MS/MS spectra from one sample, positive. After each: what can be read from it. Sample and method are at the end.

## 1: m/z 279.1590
big peaks (> 50 %)	165.0910 [C10H13O2+], 261.1478 [C16H21O3+ (H2O lost)], 243.1375 [C16H19O2+ (2 H2O lost)]
mid-size peaks (15–50 %)	279.1611 [C16H23O4+ precursor], 197.1326 [C15H17+ (CH6O4 lost)], 183.1166 [C14H15+ (C2H8O4 lost)], 223.1475, 251.1637 [C15H23O3+ (CO lost)], 95.0854 [C7H11+], 215.1434 [C15H19O+ (CH2O2 + H2O lost)], 171.1166 [C13H15+], 81.0698 [C6H9+], 256.1205, 209.1317, 219.1377 [C14H19O2+ (C2H4O2 lost)], 225.1270 [C16H17O+ (3 H2O lost)], 233.1530 [C15H21O2+ (CH2O2 lost)], 131.0851 [C10H11+], 270.1172, 155.0854, 143.0849 [C11H11+], 93.0698 [C7H9+], 107.0853 [C8H11+], 119.0855 [C9H11+], 105.0697 [C8H9+], 121.0646 [C8H9O+], 109.0648 [C7H9O+], 109.1009 [C8H13+]
Annotation: Composition C16H23O4+; not identified further. RT 10.5 min.

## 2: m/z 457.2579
big peaks (> 50 %)	393.2423 [C26H33O3+ (CH2O2 + H2O lost)], 439.2473 [C27H35O5+ (H2O lost)], 297.1483 [C19H21O3+], 421.2374 [C27H33O4+ (2 H2O lost)], 411.2529 [C26H35O4+ (CH2O2 lost)], 457.2582 [C27H37O6+ precursor], 375.2318 [C26H31O2+ (CH6O4 lost)]
mid-size peaks (15–50 %)	251.1430 [C18H19O+], 269.1536 [C18H21O2+], 253.1588 [C18H21O+], 101.0598 [C5H9O2+], 133.1012 [C10H13+], 429.2638 [C26H37O5+ (CO lost)], 157.0650 [C11H9O+], 147.1169 [C11H15+], 107.0855 [C8H11+], 403.2268 [C27H31O3+ (3 H2O lost)], 95.0855 [C7H11+], 332.0992, 377.2470 [C26H33O2+ (CH4O4 lost)], 129.0548 [C6H9O3+], 109.1011 [C8H13+], 283.2050 [C20H27O+], 357.2210 [C26H29O+], 141.0911 [C8H13O2+], 81.0699 [C6H9+], 85.0649 [C5H9O+], 365.2471 [C25H33O2+ (C2H4O4 lost)]
Annotation: Composition C27H37O6+; not identified further. RT 10.5 min.

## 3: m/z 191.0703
big peaks (> 50 %)	191.0702 [C11H11O3+ precursor]
mid-size peaks (15–50 %)	163.0753 [C10H11O2+ (CO lost)]
small peaks (≤ 15 %)	148.0517 [C9H8O2+•], 176.0467 [C10H8O3+•], 160.0520 [C10H8O2+•], 131.0856, 145.1011, 173.0961, 133.0648 [C9H9O+ (C2H2O2 lost)], 105.0701 [C8H9+ (C3H2O3 lost)], 173.1323, 91.0542, 161.0595, 132.0569, 170.1436, 135.0804, 119.0491, 163.1121, 147.0444, 133.1011, 103.0541, 107.0494, 167.9763, 149.0957, 93.0699, 121.1007, 155.0855, 81.0699
Annotation: Composition C11H11O3+; not identified further. Class: Cinnamic acids and derivatives. RT 10.5 min.

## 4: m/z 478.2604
big peaks (> 50 %)	335.2367 [C24H31O+], 126.0219 [C2H8NO3S+], 460.2519 [C26H38NO4S+ (H2O lost)], 478.2634 [C26H40NO5S+ precursor]
mid-size peaks (15–50 %)	317.2262 [C24H29+], 353.2472 [C24H33O2+], 208.0638 [C7H14NO4S+], 276.0899 [C11H18NO5S+], 255.2106 [C19H27+], 196.0275 [C5H10NO5S+], 199.1480 [C15H19+], 293.2255 [C22H29+]
small peaks (≤ 15 %)	159.1168 [C12H15+], 253.1583 [C18H21O+], 211.1478 [C16H19+], 307.2408 [C23H31+], 227.1429 [C16H19O+], 225.1635 [C17H21+], 161.1326 [C12H17+], 157.1013 [C12H13+], 253.1945 [C19H25+], 185.1322 [C14H17+], 197.1324 [C15H17+], 209.1329 [C16H17+], 145.1011 [C11H13+], 81.0699 [C6H9+], 235.1475 [C18H19+], 302.1441
Annotation: Composition C26H40NO5S+; not identified further. Class: Steroids and steroid derivatives. RT 10.5 min.

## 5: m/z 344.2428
big peaks (> 50 %)	344.2429 [C18H34NO5+ precursor]
mid-size peaks (15–50 %)	85.0284 [C4H5O2+]
small peaks (≤ 15 %)	123.1168 [C9H15+], 60.0811 [C3H10N+], 267.1588 [C15H23O4+ (C3H11NO lost)], 147.1169 [C11H15+], 165.1274 [C11H17O+], 81.0699 [C6H9+], 121.1011 [C9H13+], 144.1017 [C7H14NO2+], 95.0854, 184.0042, 137.1326, 105.0698, 157.0496, 67.0544, 83.0853, 119.0855, 69.0700, 183.1377, 267.1307, 107.0854, 55.0546, 326.1801
Annotation: [M+H]+ of CAR 11:1;O, C18H33NO5 (rule-based lipid annotation). RT 10.5 min.

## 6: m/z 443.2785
big peaks (> 50 %)	425.2675 [C27H37O4+ (H2O lost)], 443.2788 [C27H39O5+ precursor], 407.2575 [C27H35O3+ (2 H2O lost)]
mid-size peaks (15–50 %)	379.2632 [C26H35O2+ (CH2O2 + H2O lost)], 283.1694 [C19H23O2+], 285.1849 [C19H25O2+], 101.0597 [C5H9O2+], 389.2478 [C27H33O2+ (3 H2O lost)], 345.2052 [C21H29O4+ (C6H10O lost)], 107.0856 [C8H11+], 239.1802 [C18H23+], 237.1639 [C18H21+], 327.1946 [C21H27O3+], 95.0855 [C7H11+], 397.2754, 255.1740 [C18H23O+], 197.1328 [C15H17+], 267.1741 [C19H23O+], 145.1010 [C11H13+], 121.1014 [C9H13+], 133.1012 [C10H13+], 299.1999 [C20H27O2+], 309.1853 [C21H25O2+], 157.1013 [C12H13+], 281.1900 [C20H25O+], 301.1807 [C19H25O3+]
small peaks (≤ 15 %)	131.0853 [C10H11+], 199.1477 [C15H19+]
Annotation: Composition C27H39O5+; not identified further. RT 10.5 min.

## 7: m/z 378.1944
big peaks (> 50 %)	239.1636 [C14H23O3+], 138.0220 [C3H8NO3S+], 378.1952 [C17H32NO6S+ precursor], 221.1536 [C14H21O2+], 223.1690 [C14H23O2+], 360.1839 [C17H30NO5S+ (H2O lost)], 122.0269 [C3H8NO2S+]
mid-size peaks (15–50 %)	88.0394 [C3H6NO2+], 95.0855 [C7H11+], 314.2321 [C17H32NO4+ (O2S lost)], 342.1736 [C17H28NO4S+ (2 H2O lost)], 99.0803 [C6H11O+], 109.1012 [C8H13+], 205.1590 [C14H21O+], 255.1404 [C14H23O2S+], 123.0806 [C8H11O+], 81.0698 [C6H9+], 107.0854 [C8H11+], 93.0701 [C7H9+], 187.1481 [C14H19+], 163.1485 [C12H19+], 137.0963 [C9H13O+], 113.0962 [C7H13O+], 129.0548 [C6H9O3+], 153.0377 [C8H9OS+], 121.1012 [C9H13+], 119.0854 [C9H11+]
small peaks (≤ 15 %)	175.1483 [C13H19+]
Annotation: Ion C17H32NO6S+, likely [M+H]+ of C17H31NO6S; structure open. RT 10.4 min.

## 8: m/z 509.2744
big peaks (> 50 %)	409.2371 [C26H33O4+], 391.2264 [C26H31O3+], 427.2477 [C26H35O5+ (CH6O4 lost)]
mid-size peaks (15–50 %)	301.1799 [C19H25O3+], 255.1741 [C18H23O+], 373.2158 [C26H29O2+], 329.1748 [C20H25O4+]
small peaks (≤ 15 %)	473.2528 [C27H37O7+ (2 H2O lost)], 283.1689 [C19H23O2+], 509.2770 [C27H41O9+ precursor], 455.2420 [C27H35O6+ (3 H2O lost)], 437.2322 [C27H33O5+ (H8O4 lost)], 363.2312 [C25H31O2+], 299.1639 [C19H23O3+], 161.0960 [C11H13O+], 281.1895 [C20H25O+], 299.2000 [C20H27O2+], 491.2640 [C27H39O8+ (H2O lost)], 253.1583 [C18H21O+], 445.2586 [C26H37O6+ (CH2O2 + H2O lost)], 345.2215 [C25H29O+], 273.1852 [C18H25O2+], 257.1894 [C18H25O+], 101.0597 [C5H9O2+], 237.1643 [C18H21+], 159.0800, 251.1434, 265.1585
Annotation: Tentative composition C27H41O9+. RT 10.5 min.

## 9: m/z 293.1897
big peaks (> 50 %)	293.1898 [C21H25O+ precursor]
mid-size peaks (15–50 %)	155.0855 [C12H11+], 157.1011 [C12H13+], 275.1795 [C21H23+ (H2O lost)]
small peaks (≤ 15 %)	250.1714 [C19H22+•], 249.1637 [C19H21+ (C2H4O lost)], 251.1793 [C19H23+ (C2H2O lost)], 99.0804 [C6H11O+], 81.0699 [C6H9+], 97.0648 [C6H9O+], 235.1476 [C18H19+ (C3H6O lost)], 195.1171 [C15H15+ (C6H10O lost)], 233.1325 [C18H17+ (C3H8O lost)], 209.1326 [C16H17+ (C5H8O lost)], 141.0698 [C11H9+], 265.1947 [C20H25+ (CO lost)], 207.1165 [C16H15+ (C5H10O lost)], 213.1271 [C15H17O+ (C6H8 lost)], 183.1169 [C14H15+], 169.1015 [C13H13+], 105.0699 [C8H9+], 229.1409, 193.1013 [C15H13+], 107.0856 [C8H11+], 199.1117 [C14H15O+ (C7H10 lost)], 119.0855 [C9H11+], 197.1326 [C15H17+ (C6H8O lost)], 143.0857 [C11H11+]
Annotation: Composition C21H25O+; not identified further. RT 10.5 min.

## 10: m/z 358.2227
big peaks (> 50 %)	358.2222 [C18H32NO6+ precursor]
mid-size peaks (15–50 %)	85.0284 [C4H5O2+]
small peaks (≤ 15 %)	151.1118 [C10H15O+], 133.1012 [C10H13+], 179.1067 [C11H15O2+], 60.0811 [C3H10N+], 299.1487 [C15H23O6+ (C3H9N lost)], 253.1436 [C14H21O4+], 119.0855 [C9H11+], 161.0962 [C11H13O+], 109.1012 [C8H13+], 281.1385 [C15H21O5+ (C3H11NO lost)], 197.1172 [C11H17O3+], 215.1274 [C11H19O4+], 135.1169 [C10H15+], 169.1223 [C10H17O2+], 144.1020 [C7H14NO2+], 91.0543 [C7H7+], 107.0855 [C8H11+], 272.0950, 137.0962 [C9H13O+], 265.1795 [C16H25O3+ (C2H7NO3 lost)], 123.1165 [C9H15+], 237.1492 [C14H21O3+], 103.0389 [C4H7O3+], 105.0698 [C8H9+], 298.1189, 67.0545 [C5H7+]
Annotation: CAR 11:2;O2, C18H31NO6, [M+H]+; acylcarnitine by its class-specific fragments. RT 10.4 min.

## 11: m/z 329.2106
big peaks (> 50 %)	293.1896 [C21H25O+ (2 H2O lost)], 329.2119 [C21H29O3+ precursor], 311.2004 [C21H27O2+ (H2O lost)]
mid-size peaks (15–50 %)	251.1794 [C19H23+ (C2H6O3 lost)], 81.0700 [C6H9+], 157.1010 [C12H13+], 249.1640 [C19H21+ (C2H8O3 lost)], 283.2059 [C20H27O+ (CH2O2 lost)], 155.0857 [C12H11+], 275.1788 [C21H23+ (3 H2O lost)]
small peaks (≤ 15 %)	265.1951 [C20H25+ (CH2O2 + H2O lost)], 250.1710 [C19H22+•], 269.1882, 145.1013 [C11H13+], 195.1170 [C15H15+], 211.1484 [C16H19+], 119.0858 [C9H11+], 311.2367, 107.0857 [C8H11+], 97.0649 [C6H9O+], 133.1017 [C10H13+], 131.0857 [C10H11+], 161.0961 [C11H13O+], 311.1640, 149.0963 [C10H13O+], 99.0804 [C6H11O+], 213.1637 [C16H21+], 147.1167 [C11H15+]
Annotation: Composition C21H29O3+; not identified further. RT 10.5 min.

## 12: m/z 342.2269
big peaks (> 50 %)	342.2273 [C18H32NO5+ precursor]
small peaks (≤ 15 %)	85.0284 [C4H5O2+], 163.1116 [C11H15O+], 181.1222 [C11H17O2+], 60.0811 [C3H10N+], 135.1168 [C10H15+], 121.1012 [C9H13+], 95.0855 [C7H11+], 145.1011 [C11H13+], 153.1272 [C10H17O+], 71.0492 [C4H7O+], 139.1119 [C9H15O+], 81.0698 [C6H9+], 119.0853 [C9H11+], 144.1019 [C7H14NO2+], 283.1528 [C15H23O5+ (C3H9N lost)], 93.0699 [C7H9+], 107.0855 [C8H11+], 105.0698 [C8H9+], 109.1012 [C8H13+], 137.1325 [C10H17+], 123.0806 [C8H11O+], 67.0544 [C5H7+], 83.0856 [C6H11+], 97.0647 [C6H9O+], 76.0390 [C2H6NO2+], 92.0798, 69.0336 [C4H5O+]
Annotation: CAR 11:2;O, C18H31NO5, [M+H]+; acylcarnitine by its class-specific fragments. RT 10.5 min.

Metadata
Organism: Homo sapiens
Material: meconium
Method: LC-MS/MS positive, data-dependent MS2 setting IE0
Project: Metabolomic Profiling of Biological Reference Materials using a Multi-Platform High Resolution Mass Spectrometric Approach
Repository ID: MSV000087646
